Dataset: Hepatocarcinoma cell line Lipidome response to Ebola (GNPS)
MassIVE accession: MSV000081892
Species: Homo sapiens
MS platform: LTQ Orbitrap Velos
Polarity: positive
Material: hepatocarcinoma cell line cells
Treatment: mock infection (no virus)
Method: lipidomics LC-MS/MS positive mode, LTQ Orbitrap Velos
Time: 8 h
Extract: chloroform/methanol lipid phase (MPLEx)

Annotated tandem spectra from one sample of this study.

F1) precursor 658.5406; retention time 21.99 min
313.276: 100 <C22H35N+•> | 641.588: 65 | 311.237: 19 <C22H31O+> | 385.267: 12 | 293.180: 9 | 623.528: 9
Interpretation: Ion formula C41H72NO5+; adduct and structure open. Likely class: Glycerolipids.

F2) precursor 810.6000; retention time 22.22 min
627.533: 100 | 146.982: 86 <C2H5NaO4P+> | 751.526: 70 <C41H77NaO8P+ loss of C3H9N> | 810.600: 46 <C44H86NNaO8P+ (precursor)> | 605.552: 38 <C39H73O4+> | 628.537: 27 | 752.531: 20 | 184.074: 16 | 606.556: 10 | 467.254: 4 <C23H41NaO6P+>
Interpretation: Ion formula C44H86NNaO8P+; adduct and structure open. Likely class: Glycerophospholipids.

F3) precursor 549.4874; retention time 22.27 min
549.488: 100 <C35H65O4+ (precursor)> | 95.085: 35 <C7H11+> | 109.101: 24 <C8H13+> | 135.117: 17 <C10H15+> | 121.101: 17 <C9H13+> | 97.101: 16 <C7H13+> | 123.117: 16 <C9H15+> | 237.222: 13 <C16H29O+> | 137.133: 10 <C10H17+> | 239.237: 9 <C16H31O+>
Interpretation: C35H65O4+; most likely C35H66O5 as [M+H-H2O]+. No structure assigned. Likely class: Glycerolipids.

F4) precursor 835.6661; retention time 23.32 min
652.603: 100 | 776.596: 38 <C44H84NNaO6P+ loss of C3H9N> | 653.606: 36 | 777.599: 15 | 146.982: 13 <C2H5NaO4P+> | 835.670: 3 <C47H93N2NaO6P+ (precursor)> | 612.610: 3 | 630.621: 2
Interpretation: C47H93N2NaO6P+; most likely C47H93N2O6P as [M+Na]+. No structure assigned. Likely class: Sphingolipids.

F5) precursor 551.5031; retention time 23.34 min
551.505: 100 <C35H67O4+ (precursor)> | 95.085: 31 <C7H11+> | 109.101: 22 <C8H13+> | 239.237: 21 <C16H31O+> | 123.117: 14 <C9H15+> | 97.101: 10 <C7H13+> | 137.133: 8 <C10H17+> | 221.227: 4 <C16H29+> | 111.117: 4 <C8H15+> | 151.148: 3 <C11H19+>
Interpretation: Ion formula C35H67O4+; adduct and structure open. Likely class: Glycerolipids.

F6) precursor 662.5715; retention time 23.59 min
645.571: 100 <C41H75NO4+•> | 341.307: 80 <C24H39N+•> | 627.604: 19 | 361.261: 13 <C22H35NO3+•> | 287.290: 13 | 313.352: 11 | 662.567: 8 <C41H76NO5+ (precursor)> | 644.585: 8 | 269.178: 5 | 342.011: 3
Interpretation: Ion formula C41H76NO5+; adduct and structure open. Likely class: Glycerolipids.

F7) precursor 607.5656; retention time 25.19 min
607.567: 100 <C39H75O4+ (precursor)> | 95.085: 27 <C7H11+> | 109.101: 20 <C8H13+> | 97.101: 14 <C7H13+> | 267.269: 13 <C18H35O+> | 123.117: 12 <C9H15+> | 111.117: 8 <C8H15+> | 137.133: 7 <C10H17+> | 249.258: 3 <C18H33+> | 151.149: 3 <C11H19+>
Interpretation: Ion formula C39H75O4+; adduct and structure open. Likely class: Glycerolipids.

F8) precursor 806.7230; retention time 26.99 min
535.473: 100 <C34H63O4+> | 521.458: 36 <C33H61O4+> | 547.473: 36 <C35H63O4+> | 561.489: 29 <C36H65O4+> | 507.442: 23 <C32H59O4+> | 563.505: 18 <C36H67O4+> | 95.085: 17 <C7H11+> | 533.458: 16 <C34H61O4+> | 237.222: 15 <C16H29O+> | 109.101: 13 <C8H13+>
Interpretation: Lipid: TG 47:2 (C50H92O6, [M+NH4]+).

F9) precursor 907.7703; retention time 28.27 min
907.775: 100 <C57H104NaO6+ (precursor)> | 625.518: 30 | 603.536: 26 <C39H71O4+> | 626.522: 9 | 604.540: 8 | 265.253: 4 <C18H33O+> | 651.534: 2 | 577.520: 2 | 95.085: 2 <C7H11+> | 599.502: 2
Interpretation: C57H104O6, [M+Na]+: TG 54:3 or an isomer (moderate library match). Class: triacylglycerol.

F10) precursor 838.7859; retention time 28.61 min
565.520: 100 <C36H69O4+> | 551.505: 46 <C35H67O4+> | 537.489: 25 <C34H65O4+> | 579.535: 22 <C37H71O4+> | 95.085: 12 <C7H11+> | 109.101: 10 <C8H13+> | 239.238: 10 <C16H31O+> | 123.117: 7 <C9H15+> | 97.101: 6 <C7H13+> | 593.551: 5 <C38H73O4+>
Interpretation: [M+NH4]+ of TG 49:0, C52H100O6 (rule-based lipid annotation).

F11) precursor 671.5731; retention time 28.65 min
303.230: 100 <C18H32NaO2+> | 671.576: 96 <C45H76NaO2+ (precursor)> | 369.353: 16 <C27H45+> | 161.133: 6 <C12H17+> | 147.117: 5 | 304.234: 4 | 135.117: 3 | 109.101: 3 | 175.148: 3 | 149.133: 3
Interpretation: C45H76O2, [M+Na]+: CE 18:2 or an isomer (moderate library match). (cholesteryl ester)

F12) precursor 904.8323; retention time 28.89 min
605.551: 100 <C39H73O4+> | 603.536: 45 <C39H71O4+> | 631.567: 19 <C41H75O4+> | 577.520: 18 <C37H69O4+> | 265.253: 17 <C18H33O+> | 95.085: 13 <C7H11+> | 109.101: 9 <C8H13+> | 97.101: 8 <C7H13+> | 135.117: 8 <C10H15+> | 121.101: 6 <C9H13+>
Interpretation: Lipid: TG 54:2 (C57H106O6, [M+NH4]+).

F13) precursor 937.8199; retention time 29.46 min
937.822: 100 <C59H110NaO6+ (precursor)> | 633.583: 10 <C41H77O4+> | 655.565: 10 | 605.552: 6 <C39H73O4+> | 681.581: 6 <C43H78NaO4+> | 627.534: 6 | 659.599: 5 <C43H79O4+> | 653.549: 5 <C41H74NaO4+> | 599.502: 5 | 577.520: 4 <C37H69O4+>
Interpretation: C59H110NaO6+; most likely C59H110O6 as [M+Na]+. No structure assigned. Likely class: Glycerolipids.

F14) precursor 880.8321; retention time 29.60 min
579.535: 100 <C37H71O4+> | 607.567: 60 <C39H75O4+> | 95.085: 11 <C7H11+> | 551.505: 8 <C35H67O4+> | 109.101: 8 <C8H13+> | 123.117: 7 <C9H15+> | 97.101: 6 <C7H13+> | 267.269: 6 <C18H35O+> | 239.237: 5 <C16H31O+> | 111.117: 4 <C8H15+>
Interpretation: triacylglycerol; TG 52:0; C55H106O6; [M+NH4]+.
